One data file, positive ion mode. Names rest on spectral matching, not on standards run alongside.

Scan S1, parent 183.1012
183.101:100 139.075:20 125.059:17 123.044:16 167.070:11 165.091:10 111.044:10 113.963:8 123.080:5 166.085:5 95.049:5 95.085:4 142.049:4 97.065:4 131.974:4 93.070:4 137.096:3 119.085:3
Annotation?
The ion is C10H15O3+. Observed at 5.9 min.
Peaks:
  93.070 C7H9+ (loss of C3H6O3)
  95.049 C6H7O+ (loss of C4H8O2)
  95.085 C7H11+ (loss of C3H4O3)
  97.065 C6H9O+ (loss of C4H6O2)
  111.044 C6H7O2+ (loss of C4H8O)
  119.085 C9H11+ (loss of CH2O2 + H2O)
  123.044 C7H7O2+ (loss of C3H8O)
  123.080 C8H11O+ (loss of C2H4O2)
  125.059 C7H9O2+ (loss of C3H6O)
  137.096 C9H13O+ (loss of CH2O2)
  139.075 C8H11O2+ (loss of C2H4O)
  165.091 C10H13O2+ (loss of H2O)
  167.070 C9H11O3+ (loss of CH4)
  183.101 C10H15O3+ precursor

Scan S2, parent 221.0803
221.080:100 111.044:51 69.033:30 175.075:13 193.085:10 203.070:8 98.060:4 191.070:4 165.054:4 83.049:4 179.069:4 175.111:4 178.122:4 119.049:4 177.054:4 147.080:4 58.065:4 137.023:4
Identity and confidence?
The ion is C12H13O4+. Possibly formed in the source. Observed at 6.1 min.
Peaks:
  69.033 C4H5O+
  83.049 C5H7O+
  111.044 C6H7O2+
  119.049 C8H7O+
  137.023 C7H5O3+ (loss of C5H8O)
  147.080 C10H11O+ (loss of C2H2O3)
  165.054 C9H9O3+ (loss of C3H4O)
  175.075 C11H11O2+ (loss of CH2O2)
  177.054 C10H9O3+ (loss of C2H4O)
  179.069 C10H11O3+ (loss of C2H2O)
  191.070 C11H11O3+ (loss of CH2O)
  193.085 C11H13O3+ (loss of CO)
  203.070 C12H11O3+ (loss of H2O)
  221.080 C12H13O4+ precursor

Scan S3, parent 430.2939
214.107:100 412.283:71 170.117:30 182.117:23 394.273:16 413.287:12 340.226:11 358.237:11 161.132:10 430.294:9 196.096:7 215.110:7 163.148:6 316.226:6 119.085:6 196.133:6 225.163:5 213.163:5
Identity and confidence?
C26H39NO4, [M+H]+, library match (level 2). SMILES CCC(C)c1c(O)c(C(=O)C2C3C(C)CC(C)CC3C=CC2C2(C)OC2C)c(O)n1C. Observed at 6.2 min.
Peaks:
  119.085 C9H11+
  161.132 C12H17+
  163.148 C12H19+
  170.117 C9H16NO2+ (piece *c1c(O)c(C(C)CC)n(C)c1O)
  182.117 C10H16NO2+
  196.096 C10H14NO3+ (piece *C(=O)c1c(O)c(C(C)CC)n(C)c1O)
  196.133 C11H18NO2+
  213.163 C16H21+
  214.107 C10H16NO4+
  225.163 C17H21+
  316.226 C20H30NO2+
  340.226 C22H30NO2+ (loss of C4H10O2)
  358.237 C22H32NO3+ (piece *C1C=CC2CC(C)CC(C)C2C1C(=O)c1c(O)c(C(C)CC)n(C)c1O)
  394.273 C26H36NO2+ (loss of 2 H2O)
  412.283 C26H38NO3+ (loss of H2O)
  430.294 C26H40NO4+ precursor

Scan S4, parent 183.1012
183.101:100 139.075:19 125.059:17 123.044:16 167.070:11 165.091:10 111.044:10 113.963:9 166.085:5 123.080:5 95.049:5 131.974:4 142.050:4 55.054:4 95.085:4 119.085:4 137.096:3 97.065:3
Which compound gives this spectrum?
The ion is C10H15O3+. Observed at 6.1 min.
Peaks:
  55.054 C4H7+
  95.049 C6H7O+ (loss of C4H8O2)
  95.085 C7H11+ (loss of C3H4O3)
  97.065 C6H9O+ (loss of C4H6O2)
  111.044 C6H7O2+ (loss of C4H8O)
  119.085 C9H11+ (loss of CH2O2 + H2O)
  123.044 C7H7O2+ (loss of C3H8O)
  123.080 C8H11O+ (loss of C2H4O2)
  125.059 C7H9O2+ (loss of C3H6O)
  137.096 C9H13O+ (loss of CH2O2)
  139.075 C8H11O2+ (loss of C2H4O)
  165.091 C10H13O2+ (loss of H2O)
  167.070 C9H11O3+ (loss of CH4)
  183.101 C10H15O3+ precursor

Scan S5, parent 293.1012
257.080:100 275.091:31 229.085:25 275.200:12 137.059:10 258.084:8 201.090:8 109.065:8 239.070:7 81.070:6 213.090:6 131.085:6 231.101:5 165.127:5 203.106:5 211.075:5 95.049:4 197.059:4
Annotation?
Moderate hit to Altenuene, O(C)c1cc(O)c2c(c1)C1=CC(O)C(O)CC1(C)OC2=O; C15H16O6 as [M+H]+. The formula is firmer than the structure. Observed at 5.9 min.
Peaks:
  197.059 C13H9O2+ (loss of C2H8O4)
  201.090 C13H13O2+ (loss of C2H4O4)
  203.106 C13H15O2+ (loss of C2H2O4)
  211.075 C14H11O2+ (loss of CH6O4)
  213.090 C14H13O2+ (loss of CH4O4)
  229.085 C14H13O3+ (loss of CH2O2 + H2O)
  231.101 C14H15O3+ (loss of CH2O3)
  239.070 C15H11O3+ (loss of 3 H2O)
  257.080 C15H13O4+ (loss of 2 H2O)
  275.091 C15H15O5+ (loss of H2O)

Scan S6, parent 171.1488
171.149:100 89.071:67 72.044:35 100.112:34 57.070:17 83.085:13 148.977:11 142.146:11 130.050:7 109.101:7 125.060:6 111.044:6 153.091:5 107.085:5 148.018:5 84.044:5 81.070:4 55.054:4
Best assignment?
Likely formula C9H18N2O ([M+H]+, ion C9H19N2O+). Observed at 5.9 min.
Peaks:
  55.054 C4H7+
  57.070 C4H9+
  72.044 C3H6NO+ (loss of C6H13N)
  81.070 C6H9+ (loss of C3H10N2O)
  83.085 C6H11+ (loss of C3H8N2O)
  84.044 C4H6NO+ (loss of C5H13N)
  89.071 C3H9N2O+ (loss of C6H10)
  100.112 C6H14N+ (loss of C3H5NO)
  107.085 C8H11+ (loss of CH8N2O)
  109.101 C8H13+ (loss of CH6N2O)
  171.149 C9H19N2O+ precursor

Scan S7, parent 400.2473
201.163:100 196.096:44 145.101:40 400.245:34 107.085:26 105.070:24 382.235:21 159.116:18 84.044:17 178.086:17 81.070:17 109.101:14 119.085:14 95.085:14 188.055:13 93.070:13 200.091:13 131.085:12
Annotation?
[M+H]+ of C24H33NO4. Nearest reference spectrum Altersetin, CC=CC=CC1C=CC2CC(C)CCC2C1(C)C(O)=C1C(=O)C(C(C)O)N=C1O; the fit is partial, so an isomer is as likely. Ambiguous: CC=CC=CC1C=CC2CC(C)CCC2C1(C)C(=O)c1c(O)[nH]c(C(C)O)c1O fits too. Observed at 6.2 min.
Peaks:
  81.070 C6H9+
  84.044 C4H6NO+
  93.070 C7H9+
  95.085 C7H11+
  105.070 C8H9+
  107.085 C8H11+
  109.101 C8H13+
  119.085 C9H11+
  131.085 C10H11+
  145.101 C11H13+
  159.116 C12H15+
  178.086 C10H12NO2+
  196.096 C10H14NO3+
  201.163 C15H21+
  400.245 C24H34NO4+ precursor

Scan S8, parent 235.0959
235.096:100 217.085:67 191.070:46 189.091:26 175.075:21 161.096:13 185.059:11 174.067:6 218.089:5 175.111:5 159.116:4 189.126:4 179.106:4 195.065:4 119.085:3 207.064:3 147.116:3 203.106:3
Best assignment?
Likely formula C13H14O4 ([M+H]+, ion C13H15O4+). Observed at 6.2 min.
Peaks:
  119.085 C9H11+
  147.116 C11H15+ (loss of C2O4)
  161.096 C11H13O+ (loss of C2H2O3)
  175.075 C11H11O2+ (loss of C2H4O2)
  179.106 C11H15O2+ (loss of C2O2)
  185.059 C12H9O2+ (loss of CH6O2)
  189.091 C12H13O2+ (loss of CH2O2)
  191.070 C11H11O3+ (loss of C2H4O)
  195.065 C10H11O4+ (loss of C3H4)
  207.064 C11H11O4+ (loss of C2H4)
  217.085 C13H13O3+ (loss of H2O)
  235.096 C13H15O4+ precursor

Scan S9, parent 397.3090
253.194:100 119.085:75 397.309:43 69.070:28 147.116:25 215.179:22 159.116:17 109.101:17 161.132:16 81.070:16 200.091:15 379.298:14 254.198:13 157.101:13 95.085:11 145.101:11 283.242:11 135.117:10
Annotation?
The ion is C27H41O2+. Observed at 5.9 min.
Peaks:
  69.070 C5H9+
  81.070 C6H9+
  95.085 C7H11+
  109.101 C8H13+
  119.085 C9H11+
  135.117 C10H15+
  145.101 C11H13+
  147.116 C11H15+
  157.101 C12H13+
  159.116 C12H15+
  161.132 C12H17+
  215.179 C16H23+
  253.194 C19H25+
  283.242 C21H31+
  379.298 C27H39O+ (loss of H2O)
  397.309 C27H41O2+ precursor

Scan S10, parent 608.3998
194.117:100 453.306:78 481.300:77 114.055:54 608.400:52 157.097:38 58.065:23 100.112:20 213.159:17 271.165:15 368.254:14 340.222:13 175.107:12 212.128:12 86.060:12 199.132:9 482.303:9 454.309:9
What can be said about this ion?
Likely formula C31H53N5O7 ([M+H]+, ion C31H54N5O7+). Likely class: Peptidomimetics. Observed at 6.1 min.
Candidates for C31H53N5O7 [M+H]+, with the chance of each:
  CCC(C)C1NC(=O)C2CCCN2C(=O)C(C(C)CC)OC(=O)CCNC(=O)C(C)N(C)C(=O)C(C(C)CC)N(C)C1=O, p=0.07
  CCC(C)C1N=C(O)C2CCCN2C(=O)C(CC(C)C)OC(=O)CCN=C(O)C(C)N(C)C(=O)C(C(C)CC)N(C)C1=O, p=0.06
  something else, p=0.87
Peaks:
  58.065 C3H8N+
  86.060 C4H8NO+
  100.112 C6H14N+
  114.055 C5H8NO2+
  157.097 C7H13N2O2+
  175.107 C7H15N2O3+
  194.117 C11H16NO2+
  199.132 C11H19O3+
  212.128 C11H18NO3+
  213.159 C11H21N2O2+
  271.165 C13H23N2O4+
  340.222 C17H30N3O4+
  368.254 C19H34N3O4+
  453.306 C23H41N4O5+
  481.300 C24H41N4O6+
  608.400 C31H54N5O7+ precursor

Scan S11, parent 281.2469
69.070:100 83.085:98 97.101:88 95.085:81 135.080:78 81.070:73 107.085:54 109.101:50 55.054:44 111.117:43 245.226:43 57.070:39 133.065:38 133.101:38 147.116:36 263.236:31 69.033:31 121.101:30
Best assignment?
The ion is C18H33O2+. Likely class: Fatty Acyls. Observed at 6.1 min.
Peaks:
  55.054 C4H7+
  57.070 C4H9+
  69.033 C4H5O+
  69.070 C5H9+
  81.070 C6H9+
  83.085 C6H11+
  95.085 C7H11+
  97.101 C7H13+
  107.085 C8H11+
  109.101 C8H13+
  111.117 C8H15+
  121.101 C9H13+
  133.101 C10H13+
  135.080 C9H11O+
  147.116 C11H15+
  245.226 C18H29+ (loss of 2 H2O)
  263.236 C18H31O+ (loss of H2O)

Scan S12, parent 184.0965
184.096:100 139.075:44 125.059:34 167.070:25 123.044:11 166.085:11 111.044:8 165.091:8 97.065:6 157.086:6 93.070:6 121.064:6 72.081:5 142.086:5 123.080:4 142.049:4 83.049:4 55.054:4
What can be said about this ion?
Likely formula C9H13NO3 ([M+H]+, ion C9H14NO3+). Observed at 5.9 min.
Candidates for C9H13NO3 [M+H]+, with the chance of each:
  3-Aipta, CC(=O)C1=C(O)C(C(C)C)NC1=O, p=0.20
  something else, p=0.80
Peaks:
  55.054 C4H7+
  72.081 C4H10N+
  83.049 C5H7O+
  93.070 C7H9+ (loss of C2H5NO3)
  97.065 C6H9O+ (loss of C3H5NO2)
  111.044 C6H7O2+ (loss of C3H7NO)
  121.064 C8H9O+ (loss of CH5NO2)
  123.044 C7H7O2+ (loss of C2H7NO)
  123.080 C8H11O+ (loss of CH3NO2)
  125.059 C7H9O2+ (loss of C2H5NO)
  139.075 C8H11O2+ (loss of CH3NO)
  142.049 C6H8NO3+ (loss of C3H6)
  142.086 C7H12NO2+ (loss of C2H2O)
  157.086 C8H13O3+ (loss of HCN)
  166.085 C9H12NO2+ (loss of H2O)
  167.070 C9H11O3+ (loss of NH3)
  184.096 C9H14NO3+ precursor

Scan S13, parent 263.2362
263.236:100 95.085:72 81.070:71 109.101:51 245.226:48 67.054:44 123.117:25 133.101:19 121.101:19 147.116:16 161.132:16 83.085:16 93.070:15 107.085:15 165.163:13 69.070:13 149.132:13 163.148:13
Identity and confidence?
The ion is C18H31O+. Observed at 6.1 min.
Peaks:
  67.054 C5H7+
  69.070 C5H9+
  81.070 C6H9+
  83.085 C6H11+
  93.070 C7H9+
  95.085 C7H11+
  107.085 C8H11+
  109.101 C8H13+
  121.101 C9H13+
  123.117 C9H15+
  133.101 C10H13+
  147.116 C11H15+
  149.132 C11H17+
  161.132 C12H17+
  163.148 C12H19+
  165.163 C12H21+ (loss of C6H10O)
  245.226 C18H29+ (loss of H2O)
  263.236 C18H31O+ precursor

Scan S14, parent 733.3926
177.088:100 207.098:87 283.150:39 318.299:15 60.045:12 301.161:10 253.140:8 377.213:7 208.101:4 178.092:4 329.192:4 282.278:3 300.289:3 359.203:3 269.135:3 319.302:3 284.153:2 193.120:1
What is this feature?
Not annotated. Observed at 6.0 min.

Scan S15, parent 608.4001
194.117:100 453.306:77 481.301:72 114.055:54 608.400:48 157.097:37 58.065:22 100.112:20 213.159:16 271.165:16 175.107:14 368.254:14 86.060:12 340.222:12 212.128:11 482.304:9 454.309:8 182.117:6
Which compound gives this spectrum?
The ion is C31H54N5O7+. Observed at 5.9 min.
Peaks:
  58.065 C3H8N+
  86.060 C4H8NO+
  100.112 C6H14N+
  114.055 C5H8NO2+
  157.097 C7H13N2O2+
  175.107 C7H15N2O3+
  182.117 C10H16NO2+
  194.117 C11H16NO2+
  212.128 C11H18NO3+
  213.159 C11H21N2O2+
  271.165 C13H23N2O4+
  340.222 C17H30N3O4+
  453.306 C23H41N4O5+
  481.301 C24H41N4O6+
  608.400 C31H54N5O7+ precursor

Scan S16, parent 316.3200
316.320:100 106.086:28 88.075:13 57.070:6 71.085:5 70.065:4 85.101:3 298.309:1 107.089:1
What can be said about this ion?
The ion is C19H42NO2+. Observed at 6.2 min.
Peaks:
  57.070 C4H9+
  71.085 C5H11+
  85.101 C6H13+
  316.320 C19H42NO2+ precursor

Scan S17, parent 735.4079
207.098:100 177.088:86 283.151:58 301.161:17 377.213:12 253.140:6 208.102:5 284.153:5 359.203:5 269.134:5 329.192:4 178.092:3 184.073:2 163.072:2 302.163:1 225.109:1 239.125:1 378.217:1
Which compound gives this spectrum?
Unassigned. Observed at 5.9 min.

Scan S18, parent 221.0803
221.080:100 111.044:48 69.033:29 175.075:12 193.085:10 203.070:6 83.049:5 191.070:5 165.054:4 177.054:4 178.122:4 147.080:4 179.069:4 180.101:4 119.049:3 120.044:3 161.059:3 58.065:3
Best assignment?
The ion is C12H13O4+. Possibly formed in the source. Observed at 5.9 min.
Peaks:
  69.033 C4H5O+
  83.049 C5H7O+
  111.044 C6H7O2+
  119.049 C8H7O+
  147.080 C10H11O+ (loss of C2H2O3)
  161.059 C10H9O2+ (loss of C2H4O2)
  165.054 C9H9O3+ (loss of C3H4O)
  175.075 C11H11O2+ (loss of CH2O2)
  177.054 C10H9O3+ (loss of C2H4O)
  179.069 C10H11O3+ (loss of C2H2O)
  191.070 C11H11O3+ (loss of CH2O)
  193.085 C11H13O3+ (loss of CO)
  203.070 C12H11O3+ (loss of H2O)
  221.080 C12H13O4+ precursor

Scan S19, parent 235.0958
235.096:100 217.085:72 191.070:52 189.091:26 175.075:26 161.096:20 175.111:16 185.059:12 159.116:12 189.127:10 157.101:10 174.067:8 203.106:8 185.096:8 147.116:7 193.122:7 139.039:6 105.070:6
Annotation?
The ion is C13H15O4+. Observed at 6.0 min.
Peaks:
  105.070 C8H9+
  139.039 C7H7O3+ (loss of C6H8O)
  147.116 C11H15+ (loss of C2O4)
  157.101 C12H13+ (loss of CH2O4)
  161.096 C11H13O+ (loss of C2H2O3)
  174.067 C11H10O2+•
  175.075 C11H11O2+ (loss of C2H4O2)
  185.059 C12H9O2+ (loss of CH6O2)
  189.091 C12H13O2+ (loss of CH2O2)
  191.070 C11H11O3+ (loss of C2H4O)
  217.085 C13H13O3+ (loss of H2O)
  235.096 C13H15O4+ precursor

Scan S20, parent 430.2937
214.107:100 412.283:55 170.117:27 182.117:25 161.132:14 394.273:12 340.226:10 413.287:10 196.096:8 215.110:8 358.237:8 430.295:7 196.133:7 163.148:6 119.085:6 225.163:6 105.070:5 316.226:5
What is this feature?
Level 2: C26H39NO4 | [M+H]+ | CCC(C)c1c(O)c(C(=O)C2C3C(C)CC(C)CC3C=CC2C2(C)OC2C)c(O)n1C No standard was run, so an isomer is possible. Observed at 5.8 min.
Peaks:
  105.070 C8H9+
  119.085 C9H11+
  161.132 C12H17+
  163.148 C12H19+
  170.117 C9H16NO2+ (piece *c1c(O)c(C(C)CC)n(C)c1O)
  182.117 C10H16NO2+
  196.096 C10H14NO3+ (piece *C(=O)c1c(O)c(C(C)CC)n(C)c1O)
  196.133 C11H18NO2+
  214.107 C10H16NO4+
  225.163 C17H21+
  316.226 C20H30NO2+
  340.226 C22H30NO2+ (loss of C4H10O2)
  358.237 C22H32NO3+ (piece *C1C=CC2CC(C)CC(C)C2C1C(=O)c1c(O)c(C(C)CC)n(C)c1O)
  394.273 C26H36NO2+ (loss of 2 H2O)
  412.283 C26H38NO3+ (loss of H2O)
  430.295 C26H40NO4+ precursor

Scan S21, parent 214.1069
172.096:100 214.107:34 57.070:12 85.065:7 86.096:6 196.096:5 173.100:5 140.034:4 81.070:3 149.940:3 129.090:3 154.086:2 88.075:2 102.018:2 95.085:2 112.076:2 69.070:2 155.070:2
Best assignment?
The ion is C10H16NO4+. Observed at 6.0 min.
Peaks:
  57.070 C4H9+
  85.065 C5H9O+
  86.096 C5H12N+
  172.096 C8H14NO3+ (loss of C2H2O)
  196.096 C10H14NO3+ (loss of H2O)
  214.107 C10H16NO4+ precursor

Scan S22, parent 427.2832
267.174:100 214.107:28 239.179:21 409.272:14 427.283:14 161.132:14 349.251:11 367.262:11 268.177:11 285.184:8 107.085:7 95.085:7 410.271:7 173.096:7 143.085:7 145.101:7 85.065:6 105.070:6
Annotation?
The ion is C27H39O4+. Likely class: Steroids and steroid derivatives. Observed at 5.9 min.
Peaks:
  85.065 C5H9O+
  95.085 C7H11+
  105.070 C8H9+
  107.085 C8H11+
  143.085 C11H11+
  145.101 C11H13+
  161.132 C12H17+
  173.096 C12H13O+
  239.179 C18H23+
  267.174 C19H23O+
  285.184 C19H25O2+
  349.251 C25H33O+ (loss of C2H6O3)
  367.262 C25H35O2+ (loss of C2H4O2)
  409.272 C27H37O3+ (loss of H2O)
  427.283 C27H39O4+ precursor

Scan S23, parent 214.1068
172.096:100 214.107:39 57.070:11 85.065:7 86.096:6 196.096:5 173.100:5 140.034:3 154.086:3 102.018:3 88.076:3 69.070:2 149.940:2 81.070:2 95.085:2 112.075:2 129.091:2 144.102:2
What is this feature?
The ion is C10H16NO4+. Observed at 6.2 min.
Peaks:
  57.070 C4H9+
  85.065 C5H9O+
  86.096 C5H12N+
  172.096 C8H14NO3+ (loss of C2H2O)
  196.096 C10H14NO3+ (loss of H2O)
  214.107 C10H16NO4+ precursor

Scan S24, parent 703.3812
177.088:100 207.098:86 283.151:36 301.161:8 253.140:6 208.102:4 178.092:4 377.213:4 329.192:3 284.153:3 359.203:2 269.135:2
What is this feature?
No annotation. Observed at 5.9 min.

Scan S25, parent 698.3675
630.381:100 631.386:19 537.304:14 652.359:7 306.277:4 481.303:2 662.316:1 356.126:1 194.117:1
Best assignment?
Not annotated. Observed at 5.9 min.

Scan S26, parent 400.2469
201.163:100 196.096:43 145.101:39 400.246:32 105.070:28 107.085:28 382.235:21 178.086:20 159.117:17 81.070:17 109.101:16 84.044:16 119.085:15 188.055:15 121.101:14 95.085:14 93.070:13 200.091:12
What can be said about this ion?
Formula C24H33NO4, ion [M+H]+. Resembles Altersetin (C1(C)CCC2C(C=CC(C=CC=CC)C2(C)C(O)=C2C(=O)C(C(C)O)N=C2O)C1) but not peak for peak; possibly an isomer. Could also be CC=CC=CC1C=CC2CC(C)CCC2C1(C)C(=O)c1c(O)[nH]c(C(C)O)c1O. (Pyrrolines). Observed at 6.0 min.
Peaks:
  81.070 C6H9+
  84.044 C4H6NO+
  93.070 C7H9+
  95.085 C7H11+
  105.070 C8H9+
  107.085 C8H11+
  109.101 C8H13+
  119.085 C9H11+
  121.101 C9H13+
  145.101 C11H13+
  159.117 C12H15+
  178.086 C10H12NO2+
  196.096 C10H14NO3+
  201.163 C15H21+
  382.235 C24H32NO3+ (loss of H2O)
  400.246 C24H34NO4+ precursor

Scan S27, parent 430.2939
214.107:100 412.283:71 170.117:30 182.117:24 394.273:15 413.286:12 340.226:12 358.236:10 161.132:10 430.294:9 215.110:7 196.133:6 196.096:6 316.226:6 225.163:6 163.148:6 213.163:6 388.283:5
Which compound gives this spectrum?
C26H39NO4, [M+H]+, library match (level 2). SMILES C(C)C(C)c1c(O)c(C(=O)C2C3C(C)CC(C)CC3C=CC2C2(C)OC2C)c(O)n1C Isomers are not excluded. Observed at 6.0 min.
Peaks:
  161.132 C12H17+
  163.148 C12H19+
  170.117 C9H16NO2+ (piece *c1c(O)c(C(C)CC)n(C)c1O)
  182.117 C10H16NO2+
  196.096 C10H14NO3+ (piece *C(=O)c1c(O)c(C(C)CC)n(C)c1O)
  196.133 C11H18NO2+
  213.163 C16H21+
  214.107 C10H16NO4+
  225.163 C17H21+
  316.226 C20H30NO2+
  340.226 C22H30NO2+ (loss of C4H10O2)
  358.236 C22H32NO3+ (piece *C1C=CC2CC(C)CC(C)C2C1C(=O)c1c(O)c(C(C)CC)n(C)c1O)
  388.283 C24H38NO3+ (loss of C2H2O)
  394.273 C26H36NO2+ (loss of 2 H2O)
  412.283 C26H38NO3+ (loss of H2O)
  430.294 C26H40NO4+ precursor

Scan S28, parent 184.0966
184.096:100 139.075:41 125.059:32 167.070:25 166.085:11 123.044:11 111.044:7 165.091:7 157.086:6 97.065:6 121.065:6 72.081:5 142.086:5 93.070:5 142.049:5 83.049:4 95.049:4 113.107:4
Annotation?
Likely formula C9H13NO3 ([M+H]+, ion C9H14NO3+). Observed at 6.1 min.
Candidates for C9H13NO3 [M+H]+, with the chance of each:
  3-Aipta, CC(=O)C1=C(O)C(C(C)C)NC1=O, p=0.20
  something else, p=0.80
Peaks:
  72.081 C4H10N+
  83.049 C5H7O+
  93.070 C7H9+ (loss of C2H5NO3)
  95.049 C6H7O+ (loss of C3H7NO2)
  97.065 C6H9O+ (loss of C3H5NO2)
  111.044 C6H7O2+ (loss of C3H7NO)
  121.065 C8H9O+ (loss of CH5NO2)
  123.044 C7H7O2+ (loss of C2H7NO)
  125.059 C7H9O2+ (loss of C2H5NO)
  139.075 C8H11O2+ (loss of CH3NO)
  142.049 C6H8NO3+ (loss of C3H6)
  142.086 C7H12NO2+ (loss of C2H2O)
  157.086 C8H13O3+ (loss of HCN)
  166.085 C9H12NO2+ (loss of H2O)
  167.070 C9H11O3+ (loss of NH3)
  184.096 C9H14NO3+ precursor

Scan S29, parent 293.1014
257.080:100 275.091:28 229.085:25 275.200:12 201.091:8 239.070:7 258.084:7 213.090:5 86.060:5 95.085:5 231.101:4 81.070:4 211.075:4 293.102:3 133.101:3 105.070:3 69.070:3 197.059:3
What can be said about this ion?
Formula C15H16O6, ion [M+H]+. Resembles Altenuene (COc1cc(O)c2c(c1)C1=CC(O)C(O)CC1(C)OC2=O) but not peak for peak; possibly an isomer. Compound class: Benzopyrans. Observed at 6.1 min.
Peaks:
  197.059 C13H9O2+ (loss of C2H8O4)
  201.091 C13H13O2+ (loss of C2H4O4)
  211.075 C14H11O2+ (loss of CH6O4)
  213.090 C14H13O2+ (loss of CH4O4)
  229.085 C14H13O3+ (loss of CH2O2 + H2O)
  231.101 C14H15O3+ (loss of CH2O3)
  239.070 C15H11O3+ (loss of 3 H2O)
  257.080 C15H13O4+ (loss of 2 H2O)
  275.091 C15H15O5+ (loss of H2O)
  293.102 C15H17O6+ precursor

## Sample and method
Acquired on: Q Exactive
Preparation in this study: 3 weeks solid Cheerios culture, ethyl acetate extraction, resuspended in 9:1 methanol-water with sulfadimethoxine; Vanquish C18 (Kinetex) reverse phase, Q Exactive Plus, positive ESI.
This injection: extract: ethyl acetate; run type: medium control; method: C18 reverse phase, positive ESI, Q Exactive; material: fungal culture extract; time: 3 weeks
Study: Chemical and Genetic Fungal Diversity
Keywords: LCMS, ALTERNARIA
